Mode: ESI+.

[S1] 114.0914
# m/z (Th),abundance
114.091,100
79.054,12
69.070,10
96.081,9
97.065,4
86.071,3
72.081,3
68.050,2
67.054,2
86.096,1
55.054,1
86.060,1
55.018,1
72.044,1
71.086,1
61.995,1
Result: Composition C6H12NO+; not identified further. (p = 1.00). tR 4.0 min.

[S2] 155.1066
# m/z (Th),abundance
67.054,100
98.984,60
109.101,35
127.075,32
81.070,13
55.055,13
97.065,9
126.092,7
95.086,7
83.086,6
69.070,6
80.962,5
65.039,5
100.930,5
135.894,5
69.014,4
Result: Likely formula C9H14O2 ([M+H]+, ion C9H15O2+). (p = 0.94). tR 4.0 min.

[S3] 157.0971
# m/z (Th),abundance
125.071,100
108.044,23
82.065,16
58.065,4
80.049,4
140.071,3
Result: Likely formula C7H12N2O2 ([M+H]+, ion C7H13N2O2+). (p = 0.86). tR 4.0 min.

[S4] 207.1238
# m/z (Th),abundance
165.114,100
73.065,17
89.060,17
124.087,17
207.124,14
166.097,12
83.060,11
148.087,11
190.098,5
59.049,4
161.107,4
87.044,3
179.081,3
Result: Composition C10H15N4O+; not identified further. (p = 0.99). tR 4.0 min.

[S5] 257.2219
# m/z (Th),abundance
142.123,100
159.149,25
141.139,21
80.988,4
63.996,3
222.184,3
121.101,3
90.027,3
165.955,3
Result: Likely formula C14H28N2O2 ([M+H]+, ion C14H29N2O2+). Class: Fatty Acyls. (p = 0.96). tR 4.0 min.
Candidates for C14H28N2O2 [M+H]+, with the chance of each: N-[2-(hexanoylamino)ethyl]hexanamide, CCCCCC(=O)NCCNC(=O)CCCCC: 20%; 2-ethyl-N-[2-(2-ethylbutanoylamino)ethyl]butanamide, CCC(CC)C(=O)NCCNC(=O)C(CC)CC: 6%; none of these: 74%

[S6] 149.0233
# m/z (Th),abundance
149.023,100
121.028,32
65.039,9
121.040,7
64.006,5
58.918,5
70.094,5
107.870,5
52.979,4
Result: Composition C8H5O3+; not identified further. (p = 1.00). tR 4.0 min.

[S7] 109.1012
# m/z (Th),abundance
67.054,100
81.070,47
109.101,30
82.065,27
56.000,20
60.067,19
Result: Composition C8H13+; not identified further. (p = 0.99). tR 4.1 min.

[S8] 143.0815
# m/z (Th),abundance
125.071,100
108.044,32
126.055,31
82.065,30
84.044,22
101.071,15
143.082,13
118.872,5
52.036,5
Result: Likely formula C6H10N2O2 ([M+H]+, ion C6H11N2O2+). (p = 0.87). tR 4.1 min.

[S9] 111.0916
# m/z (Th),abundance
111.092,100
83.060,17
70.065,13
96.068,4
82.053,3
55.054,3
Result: Composition C6H11N2+; not identified further. Class: Azoles. (p = 1.00). tR 4.1 min.

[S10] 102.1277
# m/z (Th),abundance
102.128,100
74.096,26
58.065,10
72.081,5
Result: Likely formula C6H15N ([M+H]+, ion C6H16N+). Class: Organonitrogen compounds. (p = 0.92). tR 4.1 min.
Candidates for C6H15N [M+H]+, with the chance of each: Triethylamine, CCN(CC)CC: 45%; none of these: 55%

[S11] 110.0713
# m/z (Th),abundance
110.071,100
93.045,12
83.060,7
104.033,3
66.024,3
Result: Likely formula C5H7N3 ([M+H]+, ion C5H8N3+). (p = 0.96). tR 4.1 min.
Candidates for C5H7N3 [M+H]+, with the chance of each: 2,3-Diaminopyridine, Nc1cccnc1N: 47%; 2-amino-4-methylpyrimidine, Cc1ccnc(N)n1: 9%; 2,4-diaminopyridine, Nc1ccnc(N)c1: 6%; none of these: 38%

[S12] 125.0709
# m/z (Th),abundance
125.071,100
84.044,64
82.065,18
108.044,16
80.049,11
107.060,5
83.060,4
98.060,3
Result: Composition C6H9N2O+; not identified further. (p = 1.00). tR 4.1 min.

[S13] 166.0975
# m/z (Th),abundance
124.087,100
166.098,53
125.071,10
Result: Likely formula C8H11N3O ([M+H]+, ion C8H12N3O+). Class: Organonitrogen compounds. (p = 0.98). tR 4.1 min.
Candidates for C8H11N3O [M+H]+, with the chance of each: N-(4,6-dimethylpyrimidin-2-yl)acetamide, CC(=O)Nc1nc(C)cc(C)n1: 5%; N-(2,5-dimethylpyrimidin-4-yl)acetamide, CC(=O)Nc1nc(C)ncc1C (in silico): 5%; none of these: 90%

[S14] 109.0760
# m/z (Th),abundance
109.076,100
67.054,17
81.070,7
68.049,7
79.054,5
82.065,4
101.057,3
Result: Composition C6H9N2+; not identified further. Class: Diazines. (p = 1.00). tR 4.1 min.

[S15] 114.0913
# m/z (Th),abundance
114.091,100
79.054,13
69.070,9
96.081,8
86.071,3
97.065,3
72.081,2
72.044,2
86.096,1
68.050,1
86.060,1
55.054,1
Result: Composition C6H12NO+; not identified further. (p = 1.00). tR 4.1 min.

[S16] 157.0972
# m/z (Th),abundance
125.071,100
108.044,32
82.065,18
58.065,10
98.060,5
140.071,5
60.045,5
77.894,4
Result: Likely formula C7H12N2O2 ([M+H]+, ion C7H13N2O2+). (p = 0.86). tR 4.2 min.

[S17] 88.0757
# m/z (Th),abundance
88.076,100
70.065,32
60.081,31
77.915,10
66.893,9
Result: Likely formula C4H9NO ([M+H]+, ion C4H10NO+). (p = 0.96). tR 4.2 min.
Candidates for C4H9NO [M+H]+, with the chance of each: Morpholine, C1COCCN1: 34%; N-methyl-N-prop-2-enylhydroxylamine, C=CCN(C)O: 8%; 2-(1-Aziridinyl)ethanol, OCCN1CC1: 7%; none of these: 51%

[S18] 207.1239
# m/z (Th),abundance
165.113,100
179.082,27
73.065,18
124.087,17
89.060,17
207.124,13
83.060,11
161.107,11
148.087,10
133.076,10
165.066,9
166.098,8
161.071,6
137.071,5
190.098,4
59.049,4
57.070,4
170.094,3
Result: Composition C10H15N4O+; not identified further. (p = 0.99). tR 4.2 min.

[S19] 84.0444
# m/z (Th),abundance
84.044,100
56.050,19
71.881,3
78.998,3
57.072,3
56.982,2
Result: Likely formula C4H5NO ([M+H]+, ion C4H6NO+). (p = 0.90). tR 4.2 min.

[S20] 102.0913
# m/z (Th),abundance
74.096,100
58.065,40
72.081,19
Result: Composition C5H12NO+; not identified further. (p = 0.94). tR 4.2 min.

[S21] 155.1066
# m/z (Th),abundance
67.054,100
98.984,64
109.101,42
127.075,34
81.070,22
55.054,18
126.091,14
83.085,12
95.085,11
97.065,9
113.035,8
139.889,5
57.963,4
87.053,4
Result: Likely formula C9H14O2 ([M+H]+, ion C9H15O2+). (p = 0.94). tR 4.2 min.

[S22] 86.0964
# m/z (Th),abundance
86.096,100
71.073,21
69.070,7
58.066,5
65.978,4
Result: Composition C5H12N+; not identified further. Class: Organonitrogen compounds. (p = 1.00). tR 4.2 min.
Candidates, with the chance of each: n,n,n-trimethylethenaminium, C=C[N+](C)(C)C as [M]+: 28%; 2-ethyl-1-methylaziridine, CCC1CN1C as [M+H]+: 6%; none of these: 66%

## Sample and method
Organism: Komagataella phaffii
Acquired on: Q Exactive HF
Preparation in this study: HILIC separation on ACQUITY UPLC BEH Amide column (2.1 x 150 mm, 1.7 um), 10 mM ammonium formate with 0.125% formic acid, water/acetonitrile gradient; Q Exactive HF data-dependent MS/MS, positive mode.
Method: HILIC BEH Amide, positive mode, Q Exactive HF, ddMS2
Data set: Komagataella phaffii metabolites BEH Amide 10mM HCOONH4 17min
